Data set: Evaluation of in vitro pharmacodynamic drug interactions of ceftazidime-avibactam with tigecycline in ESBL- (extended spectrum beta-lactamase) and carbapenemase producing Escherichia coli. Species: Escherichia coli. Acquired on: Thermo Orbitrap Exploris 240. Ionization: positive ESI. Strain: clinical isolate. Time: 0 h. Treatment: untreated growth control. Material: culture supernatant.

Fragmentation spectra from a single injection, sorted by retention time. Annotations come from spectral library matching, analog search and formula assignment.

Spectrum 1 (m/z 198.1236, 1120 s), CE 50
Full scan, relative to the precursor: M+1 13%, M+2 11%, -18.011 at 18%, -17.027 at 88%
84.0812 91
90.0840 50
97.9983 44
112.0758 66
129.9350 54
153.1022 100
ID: Ion formula C9H16N3O2+; adduct and structure open. (p = 0.99).
Annotated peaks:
- 153.1022 = C8H13N2O+ (loss of CH3NO)
- 112.0758 = C6H10NO+ (loss of C3H6N2O)
- 84.0812 = C5H10N+

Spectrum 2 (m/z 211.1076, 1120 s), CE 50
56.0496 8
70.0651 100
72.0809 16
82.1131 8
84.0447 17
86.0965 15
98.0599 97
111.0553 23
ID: Ion formula C10H15N2O3+; adduct and structure open. (p = 0.99).
Annotated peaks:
- 111.0553 = C5H7N2O+
- 98.0599 = C5H8NO+
- 86.0965 = C5H12N+
- 84.0447 = C4H6NO+
- 72.0809 = C4H10N+
- 70.0651 = C4H8N+
- 56.0496 = C3H6N+
Possible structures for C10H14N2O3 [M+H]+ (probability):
- Cyclic-Pro-hyp, O=C1C2CC(O)CN2C(=O)C2CCCN12, p=0.10
- none of these, p=0.90

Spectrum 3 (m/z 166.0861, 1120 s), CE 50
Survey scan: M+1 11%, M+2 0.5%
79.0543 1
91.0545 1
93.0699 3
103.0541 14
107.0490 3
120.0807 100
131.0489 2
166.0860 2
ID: Putatively Phenylalanine (C9H11NO2, [M+H]+): NC(Cc1ccccc1)C(=O)O. (Carboxylic acids and derivatives).
Annotated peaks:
- 166.0860 = C9H12NO2+ precursor
- 131.0489 = C9H7O+ (loss of H2O + NH3)
- 120.0807 = C8H10N+ (loss of CH2O2)
- 107.0490 = C7H7O+ (loss of C2H5NO)
- 103.0541 = C8H7+ (loss of CH5NO2)
- 93.0699 = C7H9+ (loss of C2H3NO2)
- 91.0545 = C7H7+ (loss of C2H5NO2)
- 79.0543 = C6H7+ (loss of C3H5NO2)

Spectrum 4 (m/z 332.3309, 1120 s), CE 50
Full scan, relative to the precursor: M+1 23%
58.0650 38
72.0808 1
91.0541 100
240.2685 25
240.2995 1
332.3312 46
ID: Ion formula C23H42N+; adduct and structure open. Class: Benzene and substituted derivatives. (p = 1.00).
Annotated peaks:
- 332.3312 = C23H42N+ precursor
- 240.2685 = C16H34N+ (loss of C7H8)
- 91.0541 = C7H7+
- 58.0650 = C3H8N+

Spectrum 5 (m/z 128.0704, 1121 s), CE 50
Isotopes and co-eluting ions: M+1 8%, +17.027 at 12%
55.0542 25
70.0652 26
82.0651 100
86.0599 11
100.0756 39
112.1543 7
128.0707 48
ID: Ion formula C6H10NO2+; adduct and structure open. (p = 1.00).
Annotated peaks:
- 128.0707 = C6H10NO2+ precursor
- 100.0756 = C5H10NO+ (loss of CO)
- 86.0599 = C4H8NO+ (loss of C2H2O)
- 82.0651 = C5H8N+ (loss of CH2O2)
- 70.0652 = C4H8N+ (loss of C2H2O2)
- 55.0542 = C4H7+ (loss of C2H3NO2)
